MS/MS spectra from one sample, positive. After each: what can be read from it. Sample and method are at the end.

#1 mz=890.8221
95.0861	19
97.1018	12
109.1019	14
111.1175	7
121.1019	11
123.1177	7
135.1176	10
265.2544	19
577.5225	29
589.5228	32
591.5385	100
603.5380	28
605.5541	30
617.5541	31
Level 3: TG 53:2 | C56H104O6 | [M+NH4]+. Elutes at 1713 s.
Fragment ions: m/z 95.0861 C7H11+; m/z 97.1018 C7H13+; m/z 109.1019 C8H13+; m/z 111.1175 C8H15+; m/z 121.1019 C9H13+; m/z 123.1177 C9H15+; m/z 135.1176 C10H15+; m/z 265.2544 C18H33O+; m/z 577.5225 C37H69O4+; m/z 589.5228 C38H69O4+; m/z 591.5385 C38H71O4+; m/z 603.5380 C39H71O4+; m/z 605.5541 C39H73O4+; m/z 617.5541 C40H73O4+

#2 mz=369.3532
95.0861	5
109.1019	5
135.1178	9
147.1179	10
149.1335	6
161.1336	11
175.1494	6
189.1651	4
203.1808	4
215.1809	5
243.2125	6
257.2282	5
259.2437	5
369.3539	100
Ion formula C27H45+; adduct and structure open. Likely class: Steroids and steroid derivatives. (p = 1.00). Elutes at 1716 s.
Fragment ions: m/z 95.0861 C7H11+; m/z 109.1019 C8H13+; m/z 135.1178 C10H15+; m/z 147.1179 C11H15+; m/z 149.1335 C11H17+; m/z 161.1336 C12H17+; m/z 175.1494 C13H19+; m/z 189.1651 C14H21+; m/z 203.1808 C15H23+; m/z 215.1809 C16H23+; m/z 243.2125 C18H27+; m/z 257.2282 C19H29+; m/z 259.2437 C19H31+; m/z 369.3539 precursor

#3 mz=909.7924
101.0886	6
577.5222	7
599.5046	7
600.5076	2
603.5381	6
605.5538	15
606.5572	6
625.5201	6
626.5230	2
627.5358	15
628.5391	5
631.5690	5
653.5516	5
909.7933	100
Likely formula C57H106O6 ([M+Na]+, ion C57H106NaO6+). Likely class: Glycerolipids. (p = 0.94). Elutes at 1719 s.
Fragment ions: m/z 577.5222 C37H69O4+; m/z 603.5381 C39H71O4+; m/z 605.5538 C39H73O4+; m/z 625.5201 C39H70NaO4+; m/z 627.5358 C39H72NaO4+; m/z 653.5516 C41H74NaO4+; m/z 909.7933 precursor

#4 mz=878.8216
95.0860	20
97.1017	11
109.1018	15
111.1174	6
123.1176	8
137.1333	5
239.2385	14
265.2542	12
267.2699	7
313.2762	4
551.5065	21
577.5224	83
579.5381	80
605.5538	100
Lipid: TG 52:1 (C55H104O6, [M+NH4]+). Elutes at 1720 s.
Fragment ions: m/z 95.0860 C7H11+; m/z 97.1017 C7H13+; m/z 109.1018 C8H13+; m/z 111.1174 C8H15+; m/z 123.1176 C9H15+; m/z 137.1333 C10H17+; m/z 239.2385 C16H31O+; m/z 265.2542 C18H33O+; m/z 267.2699 C18H35O+; m/z 313.2762 C19H37O3+; m/z 551.5065 C35H67O4+; m/z 577.5224 C37H69O4+; m/z 579.5381 C37H71O4+; m/z 605.5538 C39H73O4+

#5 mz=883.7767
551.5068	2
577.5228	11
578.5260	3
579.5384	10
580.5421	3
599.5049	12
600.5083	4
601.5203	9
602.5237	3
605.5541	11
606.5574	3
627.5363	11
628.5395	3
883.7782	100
Likely formula C55H104O6 ([M+Na]+, ion C55H104NaO6+). Likely class: Glycerolipids. (p = 0.99). Elutes at 1721 s.
Fragment ions: m/z 551.5068 C35H67O4+; m/z 577.5228 C37H69O4+; m/z 579.5384 C37H71O4+; m/z 599.5049 C37H68NaO4+; m/z 605.5541 C39H73O4+; m/z 627.5363 C39H72NaO4+; m/z 883.7782 precursor

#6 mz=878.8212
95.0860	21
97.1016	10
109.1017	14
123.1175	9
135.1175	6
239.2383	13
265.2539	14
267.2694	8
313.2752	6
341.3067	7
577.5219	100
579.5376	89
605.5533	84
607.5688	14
Level 3: TG 52:1 | C55H104O6 | [M+NH4]+. Only the total of carbons and double bonds is known. Elutes at 1730 s.
Fragment ions: m/z 95.0860 C7H11+; m/z 97.1016 C7H13+; m/z 109.1017 C8H13+; m/z 123.1175 C9H15+; m/z 135.1175 C10H15+; m/z 239.2383 C16H31O+; m/z 265.2539 C18H33O+; m/z 267.2694 C18H35O+; m/z 313.2752 C19H37O3+; m/z 341.3067 C21H41O3+; m/z 577.5219 C37H69O4+; m/z 579.5376 C37H71O4+; m/z 605.5533 C39H73O4+; m/z 607.5688 C39H75O4+

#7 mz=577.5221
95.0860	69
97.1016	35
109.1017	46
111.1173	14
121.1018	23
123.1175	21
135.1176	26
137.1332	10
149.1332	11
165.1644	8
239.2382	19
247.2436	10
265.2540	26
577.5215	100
Ion formula C37H69O4+; adduct and structure open. Likely class: Glycerolipids. (p = 1.00). Elutes at 1735 s.
Fragment ions: m/z 95.0860 C7H11+; m/z 97.1016 C7H13+; m/z 109.1017 C8H13+; m/z 111.1173 C8H15+; m/z 121.1018 C9H13+; m/z 123.1175 C9H15+; m/z 135.1176 C10H15+; m/z 137.1332 C10H17+; m/z 149.1332 C11H17+; m/z 165.1644 C12H21+; m/z 239.2382 C16H31O+; m/z 247.2436 C18H31+; m/z 265.2540 C18H33O+; m/z 577.5215 precursor

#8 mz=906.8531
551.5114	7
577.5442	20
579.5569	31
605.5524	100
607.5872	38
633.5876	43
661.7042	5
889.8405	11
Likely formula C57H108O6 ([M+NH4]+, ion C57H112NO6+). Likely class: Glycerolipids. (p = 0.91). Elutes at 1747 s.
Fragment ions: m/z 605.5524 C39H73O4+; m/z 633.5876 C41H77O4+

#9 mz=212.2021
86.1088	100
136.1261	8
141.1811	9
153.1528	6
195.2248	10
Ion formula C13H26NO+; adduct and structure open. (p = 0.92). Elutes at 1885 s.

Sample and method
Sample origin: Homo sapiens
Mass spectrometer: LTQ Orbitrap Velos
Treatment: viral protein NSP6 plasmid
Strain: HEK293T
Time: 48 h
Material: cells
Dataset: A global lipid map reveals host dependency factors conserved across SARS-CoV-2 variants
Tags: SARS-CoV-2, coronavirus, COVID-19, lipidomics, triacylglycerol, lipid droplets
